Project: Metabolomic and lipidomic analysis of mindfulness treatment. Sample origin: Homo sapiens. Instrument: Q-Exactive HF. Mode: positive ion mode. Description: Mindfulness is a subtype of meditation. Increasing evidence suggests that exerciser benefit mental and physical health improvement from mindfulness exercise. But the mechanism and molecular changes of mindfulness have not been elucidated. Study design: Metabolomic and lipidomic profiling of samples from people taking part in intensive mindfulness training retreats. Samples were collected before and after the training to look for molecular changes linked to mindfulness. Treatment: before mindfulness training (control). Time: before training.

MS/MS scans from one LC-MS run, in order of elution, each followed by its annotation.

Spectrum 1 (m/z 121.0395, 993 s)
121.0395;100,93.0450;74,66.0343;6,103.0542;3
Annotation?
Likely formula C6H4N2O ([M+H]+, ion C6H5N2O+).
Peak assignments: 121.0395 C6H5N2O+ (precursor); 93.0450 C5H5N2+ loss of CO; 66.0343 C4H4N+ loss of C2HNO

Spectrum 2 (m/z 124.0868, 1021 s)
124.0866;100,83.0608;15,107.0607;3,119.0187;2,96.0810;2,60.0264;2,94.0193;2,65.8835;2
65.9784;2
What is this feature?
Composition C6H10N3+; not identified further. May be an in-source fragment.
Peak assignments: 124.0866 C6H10N3+ (precursor); 107.0607 C6H7N2+ loss of NH3; 83.0608 C4H7N2+ loss of C2H3N

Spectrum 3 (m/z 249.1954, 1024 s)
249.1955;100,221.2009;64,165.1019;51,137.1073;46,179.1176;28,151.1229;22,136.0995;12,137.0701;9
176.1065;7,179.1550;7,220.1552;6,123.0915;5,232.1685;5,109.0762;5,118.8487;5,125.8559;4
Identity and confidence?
Composition C15H25N2O+; not identified further.
Peak assignments: 249.1955 C15H25N2O+ (precursor); 221.2009 C14H25N2+ loss of CO; 179.1550 C11H19N2+ loss of C4H6O; 179.1176 C10H15N2O+ loss of C5H10; 176.1065 C11H14NO+ loss of C4H11N; 165.1019 C9H13N2O+ loss of C6H12; 151.1229 C9H15N2+ loss of C6H10O; 137.1073 C8H13N2+; 137.0701 C7H9N2O+; 136.0995 C8H12N2+•; 123.0915 C7H11N2+; 109.0762 C6H9N2+

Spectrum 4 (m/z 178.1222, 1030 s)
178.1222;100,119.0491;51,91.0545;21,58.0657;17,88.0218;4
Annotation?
Composition C11H16NO+; not identified further.
Ranked candidates for C11H16NO [M]+: 29% (3-formylphenyl)methyl-trimethylazanium, C[N+](C)(C)Cc1cccc(C=O)c1; 27% (2-formylphenyl)methyl-trimethylazanium, C[N+](C)(C)Cc1ccccc1C=O; 16% trimethyl(phenacyl)azanium, C[N+](C)(C)CC(=O)c1ccccc1; 4% (4-formylphenyl)methyl-trimethylazanium, C[N+](C)(C)Cc1ccc(C=O)cc1; 24% other
Peak assignments: 178.1222 C11H16NO+ (precursor); 119.0491 C8H7O+ loss of C3H9N; 91.0545 C7H7+ loss of C4H9NO; 58.0657 C3H8N+

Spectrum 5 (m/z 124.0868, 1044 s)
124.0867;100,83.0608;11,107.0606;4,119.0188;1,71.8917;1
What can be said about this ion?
Composition C6H10N3+; not identified further.
Peak assignments: 124.0867 C6H10N3+ (precursor); 107.0606 C6H7N2+ loss of NH3; 83.0608 C4H7N2+ loss of C2H3N
